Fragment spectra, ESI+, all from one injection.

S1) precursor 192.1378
mz: 192.136, int: 336 precursor
mz: 174.149, int: 88
mz: 152.083, int: 91
mz: 136.090, int: 86
mz: 132.058, int: 102
mz: 124.000, int: 104
mz: 120.053, int: 140
mz: 119.049, int: 999 C8H7O+
mz: 118.916, int: 93
mz: 91.053, int: 231 C7H7+
Assignment: The ion is C12H18NO+. Retention time: 6.0 min.

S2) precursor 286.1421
mz: 286.141, int: 216 precursor
mz: 202.057, int: 350
mz: 201.054, int: 999 C12H9O3+
mz: 173.060, int: 205 C11H9O2+
mz: 171.044, int: 426 C11H7O2+
mz: 159.043, int: 164 C10H7O2+
mz: 143.049, int: 450 C10H7O+
mz: 135.044, int: 567 C8H7O2+
mz: 115.053, int: 431 C9H7+
mz: 63.016, int: 120
Assignment: The ion is C17H20NO3+. Class: Benzodioxoles. Retention time: 7.4 min.

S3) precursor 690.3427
mz: 477.252, int: 198
mz: 476.247, int: 841
mz: 411.220, int: 227
mz: 312.155, int: 999
mz: 311.170, int: 540
mz: 280.128, int: 322
mz: 263.102, int: 440
mz: 246.075, int: 236
mz: 197.127, int: 705 C10H17N2O2+
mz: 169.133, int: 801 C9H17N2O+
Assignment: Ion C32H48N7O10+, likely [M+H]+ of C32H47N7O10; structure open. Class: Carboxylic acids and derivatives. Retention time: 4.0 min.
Ranked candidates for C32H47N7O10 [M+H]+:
- CC(C)C(N)C(=O)NC(CC(=O)O)C(=O)N1CCCC1C(=O)NC(C(=O)NC(CC(N)=O)C(=O)NC(Cc1ccccc1)C(=O)O)C(C)C (in silico): 0.18
- other: 0.82

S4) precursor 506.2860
mz: 366.270, int: 296
mz: 365.267, int: 999 C22H37O4+
mz: 337.270, int: 74 C21H37O3+
mz: 308.330, int: 61 C21H42N+
mz: 306.275, int: 139
mz: 245.228, int: 67
mz: 184.074, int: 53
mz: 161.132, int: 77 C12H17+
mz: 107.085, int: 56 C8H11+
mz: 95.087, int: 86
Assignment: The ion is C24H45NO8P+. Class: Glycerophospholipids. Retention time: 8.7 min.

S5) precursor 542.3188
mz: 542.324, int: 130 precursor
mz: 484.247, int: 180
mz: 483.296, int: 82
mz: 483.246, int: 770 C23H41NaO7P+
mz: 396.246, int: 84
mz: 337.275, int: 184
mz: 184.072, int: 999
mz: 146.980, int: 313 C2H5NaO4P+
mz: 109.102, int: 139 C8H13+
mz: 104.107, int: 240 C5H14NO+
Assignment: The ion is C26H50NNaO7P+. Retention time: 8.5 min.

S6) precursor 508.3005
mz: 368.286, int: 312
mz: 367.282, int: 999 C22H39O4+
mz: 340.292, int: 54
mz: 339.285, int: 144
mz: 308.290, int: 106
mz: 266.253, int: 56
mz: 265.251, int: 195 C18H33O+
mz: 184.072, int: 125 C5H15NO4P+
mz: 167.141, int: 55
mz: 95.084, int: 98 C7H11+
Assignment: The ion is C24H47NO8P+. Class: Glycerophospholipids. Retention time: 9.2 min.

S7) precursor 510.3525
mz: 510.358, int: 105 precursor
mz: 508.456, int: 71
mz: 378.367, int: 86
mz: 340.284, int: 91 C20H38NO3+
mz: 339.288, int: 251 C21H39O3+
mz: 338.277, int: 71
mz: 327.284, int: 72
mz: 184.072, int: 999 C5H15NO4P+
mz: 125.000, int: 75 C2H6O4P+
mz: 104.106, int: 88 C5H14NO+
Assignment: Fragments are those of a lysophosphatidylcholine. Mass fits LPC 17:0, C25H52NO7P, as [M+H]+. Retention time: 9.1 min.

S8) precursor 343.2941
mz: 241.234, int: 184
mz: 240.232, int: 999 C15H30NO+
mz: 183.173, int: 120 C12H23O+
mz: 109.100, int: 65 C8H13+
mz: 95.087, int: 43
Assignment: The ion is C19H39N2O3+. Class: Carboxylic acids and derivatives. Retention time: 6.9 min.

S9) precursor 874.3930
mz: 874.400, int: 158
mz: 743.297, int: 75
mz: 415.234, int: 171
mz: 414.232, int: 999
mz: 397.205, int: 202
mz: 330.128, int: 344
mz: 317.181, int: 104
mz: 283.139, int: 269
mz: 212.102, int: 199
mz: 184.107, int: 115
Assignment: Ion C36H60N9O14S+, likely [M+H]+ of C36H59N9O14S; structure open. Class: Carboxylic acids and derivatives. Retention time: 4.0 min.

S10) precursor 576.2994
mz: 576.300, int: 820 precursor
mz: 463.213, int: 517
mz: 298.139, int: 999 C13H20N3O5+
mz: 282.177, int: 409 C9H24N5O5+
mz: 277.116, int: 635
mz: 211.144, int: 948 C11H19N2O2+
mz: 201.088, int: 582 C8H13N2O4+
mz: 183.150, int: 510
mz: 169.097, int: 957 C8H13N2O2+
mz: 141.101, int: 929 C7H13N2O+
Assignment: Ion C28H42N5O8+, likely [M+H]+ of C28H41N5O8; structure open. Class: Polypeptides. Retention time: 4.0 min.
Ranked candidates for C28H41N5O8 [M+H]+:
- CCC(C)C(N)C(=O)N1CCCC1C(=O)NC(C)C(=O)NC(CCC(=O)O)C(=O)NC(Cc1ccccc1)C(=O)O (in silico): 0.10
- other: 0.90

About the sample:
Organism or sample type: Homo sapiens
Instrument: maXis
Sample: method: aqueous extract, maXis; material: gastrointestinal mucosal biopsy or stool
Data set: Human dataset
Keywords: Human, Gastrointestinal tract
